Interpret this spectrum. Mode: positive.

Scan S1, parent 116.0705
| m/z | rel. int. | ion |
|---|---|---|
| 84.045 | 100 | C4H6NO+ (loss of CH4O) |
| 116.070 | 43 | C5H10NO2+ (precursor) |
| 56.050 | 42 | C3H6N+ (loss of C2H4O2) |
| 70.066 | 17 | C4H8N+ (loss of CH2O2) |
| 88.076 | 13 | C4H10NO+ (loss of CO) |
| 88.872 | 10 |  |
| 68.971 | 7 |  |
| 52.957 | 7 |  |
| 56.048 | 6 |  |
ID: The ion is C5H10NO2+. May be an in-source fragment. (p = 1.00). It comes off at 3.7 min. CE 35.

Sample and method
Source: Mus musculus
Acquired on: Thermo Q Exactive Orbitrap
Preparation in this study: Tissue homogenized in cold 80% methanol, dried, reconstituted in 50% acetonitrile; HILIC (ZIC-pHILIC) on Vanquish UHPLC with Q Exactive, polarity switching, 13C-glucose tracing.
Genotype: wild type
Material: placenta
Method: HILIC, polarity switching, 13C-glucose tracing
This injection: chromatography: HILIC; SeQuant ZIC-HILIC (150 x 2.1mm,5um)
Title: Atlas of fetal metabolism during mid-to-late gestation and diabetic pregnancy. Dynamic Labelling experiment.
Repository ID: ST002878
